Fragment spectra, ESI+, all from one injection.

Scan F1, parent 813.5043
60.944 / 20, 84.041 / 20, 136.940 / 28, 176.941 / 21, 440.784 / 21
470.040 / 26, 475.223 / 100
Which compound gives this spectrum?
No annotation.

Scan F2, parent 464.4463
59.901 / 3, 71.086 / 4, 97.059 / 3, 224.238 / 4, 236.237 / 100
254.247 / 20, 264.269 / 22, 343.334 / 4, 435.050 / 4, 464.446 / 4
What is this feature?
Ion formula C30H58NO2+; adduct and structure open. Class: Sphingolipids. Confidence 1.00.
Peaks: 464.446 C30H58NO2+ (precursor); 264.269 C18H34N+; 254.247 C16H32NO+; 236.237 C16H30N+; 224.238 C15H30N+

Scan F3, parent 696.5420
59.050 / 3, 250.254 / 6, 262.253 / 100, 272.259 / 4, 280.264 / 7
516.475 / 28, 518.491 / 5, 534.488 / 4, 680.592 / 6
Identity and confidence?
Likely formula C40H73NO8 ([M+H]+, ion C40H74NO8+). Confidence 0.96.
Peaks: 534.488 C34H64NO3+; 280.264 C18H34NO+; 272.259 C16H34NO2+; 262.253 C18H32N+; 250.254 C17H32N+

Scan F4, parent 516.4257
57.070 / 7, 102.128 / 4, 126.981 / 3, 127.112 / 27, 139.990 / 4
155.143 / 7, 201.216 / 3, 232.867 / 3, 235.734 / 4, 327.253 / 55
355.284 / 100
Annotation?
Ion formula C29H58NO6+; adduct and structure open. Class: Glycerolipids. Confidence 1.00.
Peaks: 355.284 C21H39O4+; 327.253 C19H35O4+; 155.143 C10H19O+; 127.112 C8H15O+; 57.070 C4H9+

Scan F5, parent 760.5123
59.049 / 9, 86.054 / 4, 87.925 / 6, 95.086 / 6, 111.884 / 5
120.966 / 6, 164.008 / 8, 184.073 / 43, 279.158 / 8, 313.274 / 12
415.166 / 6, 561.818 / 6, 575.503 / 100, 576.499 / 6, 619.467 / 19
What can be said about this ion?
[M+H]+ of PS 34:2, C40H74NO10P (rule-based lipid annotation). Sum composition; the individual chains are not resolved.
Peaks: 576.499 C36H66NO4+; 575.503 C37H67O4+; 415.166 C23H28O5P+; 313.274 C19H37O3+; 95.086 C7H11+; 59.049 C3H7O+

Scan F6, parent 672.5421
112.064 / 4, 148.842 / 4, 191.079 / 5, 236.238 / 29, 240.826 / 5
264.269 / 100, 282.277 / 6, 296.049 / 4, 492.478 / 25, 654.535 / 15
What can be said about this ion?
HexCer 18:1;O2/14:0, C38H73NO8, [M+H]+; hexosylceramide by its class-specific fragments. Double-bond positions are not determined.
Peaks: 492.478 C32H62NO2+; 264.269 C18H34N+; 236.238 C16H30N+

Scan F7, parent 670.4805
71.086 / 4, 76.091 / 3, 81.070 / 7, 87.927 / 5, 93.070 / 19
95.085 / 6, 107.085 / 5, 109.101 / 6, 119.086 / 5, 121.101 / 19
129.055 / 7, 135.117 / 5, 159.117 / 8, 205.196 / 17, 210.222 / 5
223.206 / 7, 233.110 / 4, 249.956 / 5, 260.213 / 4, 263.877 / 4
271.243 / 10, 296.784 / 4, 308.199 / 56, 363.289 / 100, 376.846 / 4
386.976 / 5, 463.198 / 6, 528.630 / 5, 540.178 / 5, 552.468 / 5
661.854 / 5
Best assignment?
Ion formula C37H69NO7P+; adduct and structure open. Confidence 0.99.
Peaks: 363.289 C23H39O3+; 308.199 C14H31NO4P+; 271.243 C20H31+; 223.206 C15H27O+; 210.222 C14H28N+; 205.196 C15H25+; 159.117 C12H15+; 135.117 C10H15+; 129.055 C6H9O3+; 121.101 C9H13+; 119.086 C9H11+; 109.101 C8H13+; 107.085 C8H11+; 95.085 C7H11+; 93.070 C7H9+; 81.070 C6H9+

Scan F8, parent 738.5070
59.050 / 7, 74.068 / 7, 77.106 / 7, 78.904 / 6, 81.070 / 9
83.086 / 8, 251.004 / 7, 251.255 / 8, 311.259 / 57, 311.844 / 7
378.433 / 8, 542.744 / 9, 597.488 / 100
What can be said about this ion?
Level 3: PE 36:5 | C41H72NO8P | [M+H]+.
Peaks: 597.488 C39H65O4+; 311.259 C19H35O3+; 83.086 C6H11+; 81.070 C6H9+; 59.050 C3H7O+

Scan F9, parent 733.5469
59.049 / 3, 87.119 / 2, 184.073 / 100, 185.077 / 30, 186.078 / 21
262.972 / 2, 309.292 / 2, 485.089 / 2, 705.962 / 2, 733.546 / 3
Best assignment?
No annotation.

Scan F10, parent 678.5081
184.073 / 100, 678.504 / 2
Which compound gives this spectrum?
Likely formula C36H72NO8P ([M+H]+, ion C36H73NO8P+). Confidence 1.00.
Peaks: 678.504 C36H73NO8P+ (precursor); 184.073 C5H15NO4P+

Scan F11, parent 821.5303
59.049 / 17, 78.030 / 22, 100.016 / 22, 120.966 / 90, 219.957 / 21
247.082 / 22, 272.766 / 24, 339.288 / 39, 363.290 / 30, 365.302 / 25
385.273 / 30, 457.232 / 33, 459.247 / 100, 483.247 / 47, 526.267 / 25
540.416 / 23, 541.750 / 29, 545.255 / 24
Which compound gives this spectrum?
No confident match or formula.

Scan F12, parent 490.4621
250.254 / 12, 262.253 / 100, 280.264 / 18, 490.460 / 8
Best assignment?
Ion formula C32H60NO2+; adduct and structure open. Confidence 0.96.
Peaks: 490.460 C32H60NO2+ (precursor); 280.264 C18H34NO+; 262.253 C18H32N+; 250.254 C17H32N+

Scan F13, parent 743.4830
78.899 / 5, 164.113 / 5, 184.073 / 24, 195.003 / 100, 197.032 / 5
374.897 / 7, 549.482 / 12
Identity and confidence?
Likely formula C38H73O10P ([M+Na]+, ion C38H73NaO10P+). Confidence 0.93.
Peaks: 195.003 C3H9NaO6P+; 184.073 C9H12O4+•

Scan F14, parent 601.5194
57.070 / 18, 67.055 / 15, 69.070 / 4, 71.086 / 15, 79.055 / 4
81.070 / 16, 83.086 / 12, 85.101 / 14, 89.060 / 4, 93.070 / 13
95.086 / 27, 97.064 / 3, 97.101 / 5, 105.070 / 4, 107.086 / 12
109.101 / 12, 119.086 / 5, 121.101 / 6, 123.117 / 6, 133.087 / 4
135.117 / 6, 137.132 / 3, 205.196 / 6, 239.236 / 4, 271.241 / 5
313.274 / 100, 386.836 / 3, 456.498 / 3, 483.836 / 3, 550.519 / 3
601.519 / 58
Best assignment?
Ion formula C39H69O4+; adduct and structure open. Class: Glycerolipids. Confidence 0.98.
Peaks: 601.519 C39H69O4+ (precursor); 313.274 C19H37O3+; 271.241 C20H31+; 205.196 C15H25+; 135.117 C10H15+; 123.117 C9H15+; 121.101 C9H13+; 119.086 C9H11+; 109.101 C8H13+; 107.086 C8H11+; 105.070 C8H9+; 97.101 C7H13+; 95.086 C7H11+; 93.070 C7H9+; 85.101 C6H13+; 83.086 C6H11+; 81.070 C6H9+; 71.086 C5H11+; 69.070 C5H9+; 67.055 C5H7+; 57.070 C4H9+

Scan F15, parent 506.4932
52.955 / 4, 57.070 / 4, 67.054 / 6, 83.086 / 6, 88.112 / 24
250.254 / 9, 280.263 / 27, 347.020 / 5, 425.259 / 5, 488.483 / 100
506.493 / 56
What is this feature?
Precursor ion composition C33H64NO2+; no structure assigned.
Peaks: 506.493 C33H64NO2+ (precursor); 488.483 C33H62NO+ loss of H2O; 280.263 C18H34NO+; 250.254 C17H32N+; 88.112 C5H14N+; 83.086 C6H11+; 67.054 C5H7+

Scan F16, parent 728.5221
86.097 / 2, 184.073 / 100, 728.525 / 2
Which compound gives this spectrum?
[M+H]+ of PC 32:3, C40H74NO8P (rule-based lipid annotation). Only the total of carbons and double bonds is known.
Peaks: 728.525 C40H75NO8P+ (precursor); 184.073 C5H15NO4P+

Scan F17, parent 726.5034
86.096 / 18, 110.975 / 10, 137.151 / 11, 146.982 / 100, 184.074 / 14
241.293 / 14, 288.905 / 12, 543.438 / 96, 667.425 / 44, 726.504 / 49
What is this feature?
[M+Na]+ of PC 30:1, C38H74NO8P. Confidence 0.90.
Peaks: 726.504 C38H74NNaO8P+ (precursor); 543.438 C33H60NaO4+; 146.982 C2H5NaO4P+; 86.096 C5H12N+

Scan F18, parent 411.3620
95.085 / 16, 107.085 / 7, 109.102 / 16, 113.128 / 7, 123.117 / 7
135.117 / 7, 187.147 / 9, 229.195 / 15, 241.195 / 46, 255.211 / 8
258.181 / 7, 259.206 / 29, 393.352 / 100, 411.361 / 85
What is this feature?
Ion formula C29H47O+; adduct and structure open. Confidence 0.97.
Peaks: 411.361 C29H47O+ (precursor); 393.352 C29H45+ loss of H2O; 259.206 C18H27O+; 255.211 C19H27+; 241.195 C18H25+; 229.195 C17H25+; 187.147 C14H19+; 135.117 C10H15+; 123.117 C9H15+; 109.102 C8H13+; 107.085 C8H11+; 95.085 C7H11+

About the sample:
Species: Homo sapiens
Mass spectrometer: Thermo Q Exactive Orbitrap
Study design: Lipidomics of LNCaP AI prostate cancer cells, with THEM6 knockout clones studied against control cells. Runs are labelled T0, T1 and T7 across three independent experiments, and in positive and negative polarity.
Sample: strain: LNCaP AI; material: LNCaP AI cells; method: positive polarity, reversed-phase C18; extract: butanol-methanol (1:1); chromatography: Reversed phase; Acquity CSH C18 (100 x 2.1mm, 1.7um)
Project: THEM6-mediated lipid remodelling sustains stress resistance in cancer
